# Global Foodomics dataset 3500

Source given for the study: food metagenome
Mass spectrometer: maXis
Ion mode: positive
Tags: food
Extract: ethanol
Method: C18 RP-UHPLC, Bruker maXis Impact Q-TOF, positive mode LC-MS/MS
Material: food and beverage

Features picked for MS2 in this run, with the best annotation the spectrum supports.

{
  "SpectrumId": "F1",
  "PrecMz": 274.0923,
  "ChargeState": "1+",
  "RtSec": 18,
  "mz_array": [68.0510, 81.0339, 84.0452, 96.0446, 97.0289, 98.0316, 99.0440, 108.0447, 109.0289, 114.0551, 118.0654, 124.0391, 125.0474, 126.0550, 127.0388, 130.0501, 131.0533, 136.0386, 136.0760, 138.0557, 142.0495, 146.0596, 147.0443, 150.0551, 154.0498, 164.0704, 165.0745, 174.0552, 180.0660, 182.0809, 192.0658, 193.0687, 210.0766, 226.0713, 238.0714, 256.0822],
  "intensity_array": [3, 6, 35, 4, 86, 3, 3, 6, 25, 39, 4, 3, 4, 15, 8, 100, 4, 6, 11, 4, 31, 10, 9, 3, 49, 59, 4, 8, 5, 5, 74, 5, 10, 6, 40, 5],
  "assignment": ["", "C5H5O+ (loss of C6H11NO6)", "C4H6NO+ (loss of C7H10O6)", "", "C5H5O2+ (loss of C6H11NO5)", "", "", "C6H6NO+ (loss of C5H10O6)", "C6H5O2+ (loss of C5H11NO5)", "C5H8NO2+ (loss of C6H8O5)", "C8H8N+ (loss of C3H8O7)", "", "", "C6H8NO2+ (loss of C5H8O5)", "C6H7O3+ (loss of C5H9NO4)", "C5H8NO3+ (loss of C6H8O4)", "", "C7H6NO2+ (loss of C4H10O5)", "C8H10NO+ (loss of C3H6O6)", "C7H8NO2+ (loss of C4H8O5)", "C6H8NO3+ (loss of C5H8O4)", "C9H8NO+ (loss of C2H8O6)", "C9H7O2+ (loss of C2H9NO5)", "", "C7H8NO3+ (loss of C4H8O4)", "C9H10NO2+ (loss of C2H6O5)", "", "C10H8NO2+ (loss of CH8O5)", "C9H10NO3+ (loss of C2H6O4)", "C9H12NO3+ (loss of C2H4O4)", "C10H10NO3+ (loss of CH6O4)", "", "C10H12NO4+ (loss of CH2O2 + H2O)", "C10H12NO5+ (loss of CH4O2)", "C11H12NO5+ (loss of 2 H2O)", "C11H14NO6+ (loss of H2O)"]
}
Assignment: C11H16NO7+; most likely C11H15NO7 as [M+H]+. No structure assigned. Class: Carboxylic acids and derivatives. Confidence 0.75.
Possible structures for C11H17NO8 [M+H-H2O]+ (probability): 0.08 O=C(O)C1CCC(=O)N1CC1(O)OCC(O)C(O)C1O | 0.07 N-Fructosyl pyroglutamate, O=C(O)C1CCC(=O)N1CC1(O)OC(CO)C(O)C1O | 0.85 not listed

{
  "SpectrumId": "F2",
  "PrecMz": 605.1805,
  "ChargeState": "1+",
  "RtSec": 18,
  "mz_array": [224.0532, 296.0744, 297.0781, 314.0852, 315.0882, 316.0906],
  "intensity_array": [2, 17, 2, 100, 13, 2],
  "assignment": ["", "C11H15NNaO7+", "", "C11H17NNaO8+", "", ""]
}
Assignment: Composition C22H34N2NaO16+; not identified further. Confidence 0.96.

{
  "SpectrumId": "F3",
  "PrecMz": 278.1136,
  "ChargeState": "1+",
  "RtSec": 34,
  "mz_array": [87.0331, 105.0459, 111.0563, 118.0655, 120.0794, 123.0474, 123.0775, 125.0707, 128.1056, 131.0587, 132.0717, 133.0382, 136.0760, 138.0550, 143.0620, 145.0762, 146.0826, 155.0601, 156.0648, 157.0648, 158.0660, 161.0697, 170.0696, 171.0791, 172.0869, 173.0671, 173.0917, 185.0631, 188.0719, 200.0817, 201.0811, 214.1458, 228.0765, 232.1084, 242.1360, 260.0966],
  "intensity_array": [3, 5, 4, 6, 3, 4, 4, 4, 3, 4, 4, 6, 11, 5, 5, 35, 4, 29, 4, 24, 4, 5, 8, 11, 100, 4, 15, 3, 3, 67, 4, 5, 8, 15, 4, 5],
  "assignment": ["", "", "C5H7N2O+ (loss of C8H9NO3)", "C8H8N+ (loss of C5H8N2O4)", "", "", "", "", "", "", "", "", "C8H10NO+ (loss of C5H6N2O3)", "C7H8NO2+ (loss of C6H8N2O2)", "", "C9H9N2+ (loss of C4H7NO4)", "", "C10H7N2+ (loss of C3H9NO4)", "", "C11H9O+ (loss of C2H7N3O3)", "", "", "", "C10H9N3+•", "C10H10N3+ (loss of C3H6O4)", "", "", "", "", "C11H10N3O+ (loss of C2H6O3)", "", "", "C12H10N3O2+ (loss of CH6O2)", "C12H14N3O2+ (loss of CH2O2)", "", ""]
}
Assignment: C13H16N3O4+; most likely C13H15N3O4 as [M+H]+. No structure assigned. Confidence 0.77.

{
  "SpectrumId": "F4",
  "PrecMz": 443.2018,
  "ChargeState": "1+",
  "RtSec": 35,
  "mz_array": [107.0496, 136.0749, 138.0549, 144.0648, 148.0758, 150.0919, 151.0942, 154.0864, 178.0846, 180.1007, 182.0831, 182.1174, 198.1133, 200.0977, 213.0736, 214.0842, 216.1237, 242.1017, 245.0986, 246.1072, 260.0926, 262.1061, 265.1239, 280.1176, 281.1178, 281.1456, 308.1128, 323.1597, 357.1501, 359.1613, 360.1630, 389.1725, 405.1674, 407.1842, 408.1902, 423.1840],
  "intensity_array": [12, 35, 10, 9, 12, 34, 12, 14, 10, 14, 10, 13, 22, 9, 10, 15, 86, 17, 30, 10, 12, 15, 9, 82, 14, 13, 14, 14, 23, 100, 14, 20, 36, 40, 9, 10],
  "assignment": ["C7H7O+", "C8H10NO+", "C7H8NO2+", "C6H10NO3+", "C9H10NO+", "C9H12NO+", "", "C8H12NO2+", "", "", "C12H10N2+•", "C10H16NO2+", "C10H16NO3+", "", "", "C10H14O5+•", "C10H18NO4+", "C11H16NO5+", "C6H17N2O8+ (loss of C14H14O)", "", "", "", "", "C14H18NO5+ (loss of C6H13NO4)", "C18H17O3+ (loss of C2H14N2O6)", "", "C15H18NO6+ (loss of C5H13NO3)", "C16H23N2O5+ (loss of C4H8O4)", "", "C19H23N2O5+ (loss of CH8O4)", "", "", "", "", "", ""]
}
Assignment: C20H31N2O9+; most likely C20H30N2O9 as [M+H]+. No structure assigned. Class: Carboxylic acids and derivatives. Confidence 0.96.
Possible structures for C20H30N2O9 [M+H]+ (probability): 0.19 CC(C)C(NCC1(O)OCC(O)C(O)C1O)C(=O)NC(Cc1ccc(O)cc1)C(=O)O | 0.05 CC(C)C(NCC(=O)C(O)C(O)C(O)CO)C(=O)NC(Cc1ccc(O)cc1)C(=O)O (in silico) | 0.76 not listed

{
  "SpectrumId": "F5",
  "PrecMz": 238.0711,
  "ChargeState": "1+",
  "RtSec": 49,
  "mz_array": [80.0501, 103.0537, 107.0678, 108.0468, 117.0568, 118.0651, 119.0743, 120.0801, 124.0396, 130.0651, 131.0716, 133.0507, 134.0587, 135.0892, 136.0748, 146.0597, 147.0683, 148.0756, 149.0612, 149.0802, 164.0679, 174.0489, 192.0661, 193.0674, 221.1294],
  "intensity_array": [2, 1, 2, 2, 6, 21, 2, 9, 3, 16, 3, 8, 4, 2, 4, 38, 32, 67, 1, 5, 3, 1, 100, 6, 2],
  "assignment": ["", "", "", "", "", "C8H8N+ (loss of C3H4O5)", "", "C8H10N+ (loss of C3H2O5)", "", "C9H8N+ (loss of C2H4O5)", "", "", "", "", "", "C9H8NO+ (loss of C2H4O4)", "C9H9NO+•", "C9H10NO+ (loss of C2H2O4)", "", "", "", "", "C10H10NO3+ (loss of CH2O2)", "", ""]
}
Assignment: C11H12NO5+; most likely C11H11NO5 as [M+H]+. No structure assigned. Confidence 0.98.
Possible structures for C11H11NO5 [M+H]+ (probability): 0.17 O=C(O)CC1=C(c2ccoc2)CNC1C(=O)O | 0.83 not listed

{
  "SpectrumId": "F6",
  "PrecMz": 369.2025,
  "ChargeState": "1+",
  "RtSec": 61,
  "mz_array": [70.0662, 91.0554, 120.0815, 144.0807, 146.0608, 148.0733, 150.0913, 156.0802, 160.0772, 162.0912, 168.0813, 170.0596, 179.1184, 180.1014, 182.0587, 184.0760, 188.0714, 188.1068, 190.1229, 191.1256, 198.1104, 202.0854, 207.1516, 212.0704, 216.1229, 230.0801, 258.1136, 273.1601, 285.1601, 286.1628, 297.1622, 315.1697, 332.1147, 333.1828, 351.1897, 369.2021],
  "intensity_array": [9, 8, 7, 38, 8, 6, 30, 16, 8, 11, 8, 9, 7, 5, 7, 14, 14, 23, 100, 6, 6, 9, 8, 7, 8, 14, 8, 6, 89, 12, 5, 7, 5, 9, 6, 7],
  "assignment": ["", "", "C8H10N+", "C10H10N+", "C9H8NO+", "", "C9H12NO+", "C11H10N+", "", "C10H12NO+", "C12H10N+", "C11H8NO+ (loss of C7H21NO5)", "C10H15N2O+ (loss of C8H14O5)", "C10H14NO2+ (loss of C8H15NO4)", "", "C12H10NO+ (loss of C6H19NO5)", "C11H10NO2+ (loss of C7H19NO4)", "C12H14NO+ (loss of C6H15NO5)", "C12H16NO+ (loss of C6H13NO5)", "", "", "C12H12NO2+ (loss of C6H17NO4)", "", "", "C10H18NO4+ (loss of C8H11NO2)", "", "", "C16H21N2O2+ (loss of C2H8O4)", "C17H21N2O2+ (loss of CH8O4)", "", "", "C18H23N2O3+ (loss of 3 H2O)", "", "", "", "precursor"]
}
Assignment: C18H29N2O6+; most likely C18H28N2O6 as [M+H]+. No structure assigned. Confidence 0.94.
Possible structures for C18H28N2O6 [M+H]+ (probability): 0.19 O=C(Cc1ccccc1)NCCCCNCC(=O)C(O)C(O)C(O)CO (in silico) | 0.81 not listed

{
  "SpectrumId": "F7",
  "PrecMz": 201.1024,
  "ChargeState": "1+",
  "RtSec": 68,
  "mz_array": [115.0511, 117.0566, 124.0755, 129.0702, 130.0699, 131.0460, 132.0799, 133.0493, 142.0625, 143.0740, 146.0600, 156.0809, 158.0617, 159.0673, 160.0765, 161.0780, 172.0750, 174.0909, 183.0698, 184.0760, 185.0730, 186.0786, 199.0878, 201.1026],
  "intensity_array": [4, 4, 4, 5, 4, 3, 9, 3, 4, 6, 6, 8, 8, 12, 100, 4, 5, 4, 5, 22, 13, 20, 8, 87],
  "assignment": ["", "", "", "C10H9+ (loss of C2H4N2O)", "", "", "C9H10N+ (loss of C3H3NO)", "", "", "", "C9H8NO+ (loss of C3H5N)", "C11H10N+ (loss of CH3NO)", "", "C10H9NO+•", "C10H10NO+ (loss of C2H3N)", "", "C11H10NO+ (loss of CH3N)", "C11H12NO+ (loss of HCN)", "", "C12H10NO+ (loss of NH3)", "", "C11H10N2O+•", "", "precursor"]
}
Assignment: Level 2: Harmalol | C12H12N2O | [M+H]+ | CC1=NCCc2c1[nH]c1cc(O)ccc21 The spectrum does not separate it from CC1=c2[nH]c3c(c2CCN1)C=CC(=O)C=3.

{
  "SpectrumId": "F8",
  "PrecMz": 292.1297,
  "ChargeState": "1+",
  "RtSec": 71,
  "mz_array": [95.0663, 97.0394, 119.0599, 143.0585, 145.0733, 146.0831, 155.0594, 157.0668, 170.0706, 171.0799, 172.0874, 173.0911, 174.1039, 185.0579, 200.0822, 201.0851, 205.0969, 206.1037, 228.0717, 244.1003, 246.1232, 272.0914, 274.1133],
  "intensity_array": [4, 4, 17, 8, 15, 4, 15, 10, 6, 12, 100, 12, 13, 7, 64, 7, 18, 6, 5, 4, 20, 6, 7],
  "assignment": ["", "C4H5N2O+ (loss of C10H13NO3)", "C7H7N2+ (loss of C7H11NO4)", "", "", "", "", "", "C10H8N3+ (loss of C4H10O4)", "C12H11O+ (loss of C2H7N3O3)", "C10H10N3+ (loss of C4H8O4)", "", "C12H14O+•", "", "C11H10N3O+ (loss of C3H8O3)", "", "C11H13N2O2+ (loss of C3H5NO2)", "", "", "", "C13H16N3O2+ (loss of CH2O2)", "", ""]
}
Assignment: C14H18N3O4+; most likely C14H17N3O4 as [M+H]+. No structure assigned. Confidence 0.95.

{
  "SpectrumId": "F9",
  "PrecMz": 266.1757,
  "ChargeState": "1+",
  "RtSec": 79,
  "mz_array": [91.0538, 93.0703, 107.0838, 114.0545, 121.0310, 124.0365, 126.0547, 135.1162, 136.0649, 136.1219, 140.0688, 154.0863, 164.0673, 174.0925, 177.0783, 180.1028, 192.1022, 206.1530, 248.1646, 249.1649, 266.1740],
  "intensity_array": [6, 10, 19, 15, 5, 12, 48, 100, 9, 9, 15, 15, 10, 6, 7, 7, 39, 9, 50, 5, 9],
  "assignment": ["C7H7+ (loss of C8H17NO3)", "C7H9+ (loss of C8H15NO3)", "", "C5H8NO2+ (loss of C10H16O)", "", "", "C6H8NO2+ (loss of C9H16O)", "C10H15+ (loss of C5H9NO3)", "", "", "", "C8H12NO2+ (loss of C7H12O)", "", "", "", "C10H14NO2+ (loss of C5H10O)", "C11H14NO2+ (loss of C4H10O)", "C13H20NO+ (loss of C2H4O2)", "C15H22NO2+ (loss of H2O)", "", "precursor"]
}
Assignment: C15H24NO3+; most likely C15H23NO3 as [M+H]+. No structure assigned. Confidence 0.95.

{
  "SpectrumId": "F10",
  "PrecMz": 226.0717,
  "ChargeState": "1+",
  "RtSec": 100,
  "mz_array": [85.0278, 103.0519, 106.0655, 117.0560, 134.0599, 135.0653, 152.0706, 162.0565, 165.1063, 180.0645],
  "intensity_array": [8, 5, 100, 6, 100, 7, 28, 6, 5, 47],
  "assignment": ["C4H5O2+ (loss of C6H7NO3)", "", "C7H8N+ (loss of C3H4O5)", "", "C8H8NO+ (loss of C2H4O4)", "", "C8H10NO2+ (loss of C2H2O3)", "", "", ""]
}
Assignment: C10H12NO5+; most likely C10H11NO5 as [M+H]+. No structure assigned. Confidence 0.98.

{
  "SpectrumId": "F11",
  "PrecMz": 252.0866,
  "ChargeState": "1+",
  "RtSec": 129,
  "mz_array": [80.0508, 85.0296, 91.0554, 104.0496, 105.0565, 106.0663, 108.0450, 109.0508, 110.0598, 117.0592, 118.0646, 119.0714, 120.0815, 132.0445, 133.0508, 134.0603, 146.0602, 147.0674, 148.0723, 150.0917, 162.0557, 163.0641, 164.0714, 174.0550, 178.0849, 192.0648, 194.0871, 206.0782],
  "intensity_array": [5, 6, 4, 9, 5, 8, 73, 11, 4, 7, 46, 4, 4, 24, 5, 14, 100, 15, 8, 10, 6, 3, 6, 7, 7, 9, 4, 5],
  "assignment": ["", "", "", "C7H6N+ (loss of C5H8O5)", "", "", "C6H6NO+ (loss of C6H8O4)", "", "", "", "C8H8N+ (loss of C4H6O5)", "", "C8H10N+ (loss of C4H4O5)", "C8H6NO+ (loss of C4H8O4)", "", "C8H8NO+ (loss of C4H6O4)", "C9H8NO+ (loss of C3H6O4)", "C9H9NO+•", "", "C9H12NO+ (loss of C3H2O4)", "C9H8NO2+ (loss of C3H6O3)", "", "C9H10NO2+ (loss of C3H4O3)", "C10H8NO2+ (loss of C2H6O3)", "", "C10H10NO3+ (loss of C2H4O2)", "", ""]
}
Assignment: C12H14NO5+; most likely C12H13NO5 as [M+H]+. No structure assigned. Confidence 0.83.

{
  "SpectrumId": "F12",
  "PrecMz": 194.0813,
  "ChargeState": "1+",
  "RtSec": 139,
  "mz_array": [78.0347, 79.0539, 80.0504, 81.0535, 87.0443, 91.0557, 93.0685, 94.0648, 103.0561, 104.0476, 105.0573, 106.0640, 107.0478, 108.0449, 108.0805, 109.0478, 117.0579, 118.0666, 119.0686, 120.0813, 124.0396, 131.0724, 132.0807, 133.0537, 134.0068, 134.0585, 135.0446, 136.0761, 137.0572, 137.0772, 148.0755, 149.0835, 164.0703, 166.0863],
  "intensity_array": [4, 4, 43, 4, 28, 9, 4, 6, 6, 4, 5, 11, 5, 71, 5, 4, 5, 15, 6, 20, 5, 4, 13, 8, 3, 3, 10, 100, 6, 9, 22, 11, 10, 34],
  "assignment": ["C5H4N+ (loss of C5H8O3)", "", "C5H6N+ (loss of C5H6O3)", "", "C4H7O2+ (loss of C6H5NO)", "", "", "C6H8N+ (loss of C4H4O3)", "", "", "", "", "", "C6H6NO+ (loss of C4H6O2)", "C7H10N+ (loss of C3H2O3)", "", "", "", "", "C8H10N+ (loss of C2H2O3)", "C6H6NO2+ (loss of C4H6O)", "", "C9H10N+ (loss of CH2O3)", "", "", "", "C8H7O2+ (loss of C2H5NO)", "C8H10NO+ (loss of C2H2O2)", "", "", "C9H10NO+ (loss of CH2O2)", "C9H11NO+•", "C9H10NO2+ (loss of CH2O)", "C9H12NO2+ (loss of CO)"]
}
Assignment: Composition C10H12NO3+; not identified further. Confidence 0.99.

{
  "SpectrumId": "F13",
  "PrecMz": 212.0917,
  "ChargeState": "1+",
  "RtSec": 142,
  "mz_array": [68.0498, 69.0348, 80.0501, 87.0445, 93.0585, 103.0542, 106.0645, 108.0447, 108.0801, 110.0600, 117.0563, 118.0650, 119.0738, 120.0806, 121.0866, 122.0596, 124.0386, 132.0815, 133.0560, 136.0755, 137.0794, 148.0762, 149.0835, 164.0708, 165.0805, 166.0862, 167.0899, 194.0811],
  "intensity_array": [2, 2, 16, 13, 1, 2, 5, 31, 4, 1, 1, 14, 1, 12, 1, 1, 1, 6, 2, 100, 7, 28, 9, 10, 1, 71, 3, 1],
  "assignment": ["", "", "C5H6N+ (loss of C5H8O4)", "C4H7O2+ (loss of C6H7NO2)", "", "", "C7H8N+ (loss of C3H6O4)", "C6H6NO+ (loss of C4H8O3)", "", "", "", "C8H8N+ (loss of C2H6O4)", "", "C8H10N+ (loss of C2H4O4)", "", "", "", "C9H10N+ (loss of CH4O4)", "", "C8H10NO+ (loss of C2H4O3)", "", "C9H10NO+ (loss of CH2O2 + H2O)", "", "C9H10NO2+ (loss of CH4O2)", "", "C9H12NO2+ (loss of CH2O2)", "", ""]
}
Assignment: C10H14NO4+; most likely C10H13NO4 as [M+H]+. No structure assigned. Confidence 0.96.
Possible structures for C10H13NO4 [M+H]+ (probability): 0.33 4-[2-formyl-5-(hydroxymethyl)pyrrol-1-yl]butanoic acid, O=Cc1ccc(CO)n1CCCC(=O)O | 0.04 2-[2-formyl-5-(hydroxymethyl)pyrrol-1-yl]butanoic acid, CCC(C(=O)O)n1c(C=O)ccc1CO | 0.63 not listed

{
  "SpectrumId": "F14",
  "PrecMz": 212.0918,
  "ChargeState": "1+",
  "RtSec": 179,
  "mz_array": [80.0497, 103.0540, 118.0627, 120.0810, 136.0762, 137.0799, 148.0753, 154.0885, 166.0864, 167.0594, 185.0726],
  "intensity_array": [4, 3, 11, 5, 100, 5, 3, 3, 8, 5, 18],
  "assignment": ["", "", "", "C8H10N+ (loss of C2H4O4)", "C8H10NO+ (loss of C2H4O3)", "", "", "", "C9H12NO2+ (loss of CH2O2)", "", ""]
}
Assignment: Composition C10H14NO4+; not identified further. Confidence 0.98.

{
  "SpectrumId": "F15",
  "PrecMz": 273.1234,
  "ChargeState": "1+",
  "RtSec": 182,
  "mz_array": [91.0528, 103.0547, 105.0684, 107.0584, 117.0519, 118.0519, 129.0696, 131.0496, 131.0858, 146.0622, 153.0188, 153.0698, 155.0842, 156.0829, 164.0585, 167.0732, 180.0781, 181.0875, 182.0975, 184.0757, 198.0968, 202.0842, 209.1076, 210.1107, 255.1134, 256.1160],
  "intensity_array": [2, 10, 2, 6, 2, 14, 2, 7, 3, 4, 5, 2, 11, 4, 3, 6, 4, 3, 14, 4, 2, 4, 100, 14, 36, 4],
  "assignment": ["", "C8H7+ (loss of C7H10N2O3)", "", "", "", "C7H6N2+•", "", "C9H7O+ (loss of C6H10N2O2)", "", "", "", "", "", "", "", "", "", "", "", "C12H10NO+ (loss of C3H7NO2)", "", "", "C14H13N2+ (loss of CH2O2 + H2O)", "", "C15H15N2O2+ (loss of H2O)", ""]
}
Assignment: C15H17N2O3+; most likely C15H16N2O3 as [M+H]+. No structure assigned. Class: Carboxylic acids and derivatives. Confidence 0.99.

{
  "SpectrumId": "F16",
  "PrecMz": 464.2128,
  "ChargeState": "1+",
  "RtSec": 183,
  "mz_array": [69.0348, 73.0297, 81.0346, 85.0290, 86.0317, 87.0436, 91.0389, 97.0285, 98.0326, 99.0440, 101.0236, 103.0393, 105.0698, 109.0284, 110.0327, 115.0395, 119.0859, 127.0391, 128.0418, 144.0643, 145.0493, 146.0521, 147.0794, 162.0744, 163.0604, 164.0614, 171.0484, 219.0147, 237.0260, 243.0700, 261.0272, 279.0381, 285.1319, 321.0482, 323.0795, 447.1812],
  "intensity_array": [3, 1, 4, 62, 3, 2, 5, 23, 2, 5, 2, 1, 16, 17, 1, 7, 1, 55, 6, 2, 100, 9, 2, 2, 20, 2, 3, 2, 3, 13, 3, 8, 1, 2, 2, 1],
  "assignment": ["", "", "", "C4H5O2+", "", "", "C3H7O3+", "C5H5O2+", "", "C5H7O2+", "", "", "C8H9+", "C6H5O2+", "", "C5H7O3+", "", "C6H7O3+", "", "", "C6H9O4+", "", "", "", "C6H11O5+", "", "", "", "", "", "", "", "", "", "", ""]
}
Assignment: Composition C20H34NO11+; not identified further. Class: Organooxygen compounds. Confidence 0.99.

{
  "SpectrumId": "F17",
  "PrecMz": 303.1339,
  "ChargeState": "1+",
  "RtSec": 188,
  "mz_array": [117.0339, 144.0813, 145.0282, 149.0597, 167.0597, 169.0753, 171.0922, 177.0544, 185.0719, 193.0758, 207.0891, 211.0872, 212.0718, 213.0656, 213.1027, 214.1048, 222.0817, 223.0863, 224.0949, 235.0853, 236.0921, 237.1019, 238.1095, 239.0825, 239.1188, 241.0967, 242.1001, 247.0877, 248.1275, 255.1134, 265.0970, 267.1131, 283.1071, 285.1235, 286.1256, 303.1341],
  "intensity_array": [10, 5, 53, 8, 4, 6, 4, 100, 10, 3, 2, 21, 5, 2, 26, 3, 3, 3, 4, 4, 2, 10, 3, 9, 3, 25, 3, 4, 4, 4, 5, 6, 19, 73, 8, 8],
  "assignment": ["C8H5O+ (loss of C8H14N2O3)", "C10H10N+ (loss of C6H9NO4)", "C9H5O2+ (loss of C7H14N2O2)", "C9H9O2+ (loss of C7H10N2O2)", "", "C11H9N2+ (loss of C5H10O4)", "", "C10H9O3+ (loss of C6H10N2O)", "C11H9N2O+ (loss of C5H10O3)", "", "", "C13H11N2O+ (loss of C3H8O3)", "", "", "C13H13N2O+ (loss of C3H6O3)", "", "", "", "", "", "", "C15H13N2O+ (loss of CH6O3)", "", "C14H11N2O2+ (loss of C2H8O2)", "", "C14H13N2O2+ (loss of C2H6O2)", "", "", "", "C15H15N2O2+ (loss of CH4O2)", "", "C16H15N2O2+ (loss of 2 H2O)", "", "C16H17N2O3+ (loss of H2O)", "", "precursor"]
}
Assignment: Composition C16H19N2O4+; not identified further. Confidence 0.94.

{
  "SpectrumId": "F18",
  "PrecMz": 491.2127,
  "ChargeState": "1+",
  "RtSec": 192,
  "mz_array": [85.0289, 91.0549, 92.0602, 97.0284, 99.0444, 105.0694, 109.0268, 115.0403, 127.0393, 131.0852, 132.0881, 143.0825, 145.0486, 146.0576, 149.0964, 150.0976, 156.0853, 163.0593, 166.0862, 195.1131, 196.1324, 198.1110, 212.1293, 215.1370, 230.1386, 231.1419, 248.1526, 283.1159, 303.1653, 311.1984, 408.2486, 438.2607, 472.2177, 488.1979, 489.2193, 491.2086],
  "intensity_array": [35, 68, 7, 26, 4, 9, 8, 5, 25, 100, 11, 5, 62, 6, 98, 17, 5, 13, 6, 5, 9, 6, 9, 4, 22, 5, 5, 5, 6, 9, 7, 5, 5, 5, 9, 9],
  "assignment": ["C4H5O2+", "C7H7+", "", "C5H5O2+", "C5H7O2+", "C8H9+", "", "", "C6H7O3+", "C10H11+", "", "", "C6H9O4+", "", "C10H13O+", "", "", "C6H11O5+", "", "", "", "", "", "", "", "", "", "", "", "", "", "", "", "", "", "precursor"]
}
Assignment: C22H35O12+; most likely C22H34O12 as [M+H]+. No structure assigned. Confidence 0.92.
